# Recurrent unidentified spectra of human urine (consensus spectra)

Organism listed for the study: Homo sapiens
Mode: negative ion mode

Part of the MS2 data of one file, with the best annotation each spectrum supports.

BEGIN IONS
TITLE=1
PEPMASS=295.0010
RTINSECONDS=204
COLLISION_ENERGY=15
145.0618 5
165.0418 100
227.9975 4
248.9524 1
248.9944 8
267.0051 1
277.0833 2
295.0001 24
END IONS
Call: Unknown.

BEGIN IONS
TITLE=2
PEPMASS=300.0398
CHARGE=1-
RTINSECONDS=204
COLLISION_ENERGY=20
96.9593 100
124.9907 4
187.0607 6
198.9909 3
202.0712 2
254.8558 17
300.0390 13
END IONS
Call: C8H14NO9S-; most likely C8H15NO9S as [M-H]-. No structure assigned.
Possible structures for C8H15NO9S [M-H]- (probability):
  N-Acetylglucosamine 6-sulfate, CC(=O)NC1C(O)OC(COS(=O)(=O)O)C(O)C1O: 0.27
  CC(=O)NC1C(O)OC(CO)C(OS(=O)(=O)O)C1O: 0.14
  N-acetyl-d-galactosamine 4-sulfate, CC(=O)NC(C=O)C(O)C(OS(=O)(=O)O)C(O)CO: 0.11
  CC(=O)NC(C=O)C(OS(=O)(=O)O)C(O)C(O)CO: 0.07
  N-Acetylgalactosamine 6-sulfate, CC(=O)NC(C=O)C(O)C(O)C(O)COS(=O)(=O)O: 0.06
  other: 0.35

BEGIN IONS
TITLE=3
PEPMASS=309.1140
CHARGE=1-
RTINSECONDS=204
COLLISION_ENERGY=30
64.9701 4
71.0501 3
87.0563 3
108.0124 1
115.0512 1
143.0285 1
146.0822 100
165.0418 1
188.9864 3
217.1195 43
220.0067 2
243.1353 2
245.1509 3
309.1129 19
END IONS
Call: The ion is C11H21N2O6S-.

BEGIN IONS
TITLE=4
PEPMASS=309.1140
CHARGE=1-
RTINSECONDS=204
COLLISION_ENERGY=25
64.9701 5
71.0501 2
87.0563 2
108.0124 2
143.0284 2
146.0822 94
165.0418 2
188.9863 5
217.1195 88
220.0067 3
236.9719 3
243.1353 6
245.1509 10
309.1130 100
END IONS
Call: Fragments: 245.1509 C11H21N2O4-, 243.1353 C11H19N2O4-, 217.1195 C9H17N2O4-, 146.0822 C6H12NO3-. The ion is C11H21N2O6S-. Class: Carboxylic acids and derivatives.

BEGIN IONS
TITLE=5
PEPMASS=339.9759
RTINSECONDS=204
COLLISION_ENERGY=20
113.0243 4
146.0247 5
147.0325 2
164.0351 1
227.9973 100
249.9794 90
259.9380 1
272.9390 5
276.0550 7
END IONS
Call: No confident match or formula.

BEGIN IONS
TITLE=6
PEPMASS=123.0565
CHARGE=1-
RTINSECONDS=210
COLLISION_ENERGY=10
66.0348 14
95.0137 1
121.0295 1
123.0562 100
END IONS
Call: C6H7N2O-; most likely C6H8N2O as [M-H]-. No structure assigned.

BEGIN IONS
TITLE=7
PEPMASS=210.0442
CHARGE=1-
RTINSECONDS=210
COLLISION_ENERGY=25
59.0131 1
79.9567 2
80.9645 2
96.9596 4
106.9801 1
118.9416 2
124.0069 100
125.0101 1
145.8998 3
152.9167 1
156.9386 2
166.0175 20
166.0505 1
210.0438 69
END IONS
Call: Peaks explained: 166.0175 C4H8NO4S-, 124.0069 C2H6NO3S-. C6H12NO5S-; most likely C6H13NO5S as [M-H]-. No structure assigned.
Possible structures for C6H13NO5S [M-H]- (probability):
  2-(3-hydroxybutanoylamino)ethanesulfonic acid, CC(O)CC(=O)NCCS(=O)(=O)O (in silico): 0.15
  other: 0.85

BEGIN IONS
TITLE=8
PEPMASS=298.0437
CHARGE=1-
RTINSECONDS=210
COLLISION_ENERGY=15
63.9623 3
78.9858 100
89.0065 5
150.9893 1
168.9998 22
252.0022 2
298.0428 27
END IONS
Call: Main product ions: 168.9998 C4H9O3S2-, 89.0065 C3H5OS-, 78.9858 CH3O2S-. C9H16NO6S2-; most likely C9H17NO6S2 as [M-H]-. No structure assigned. Class: Carboxylic acids and derivatives.
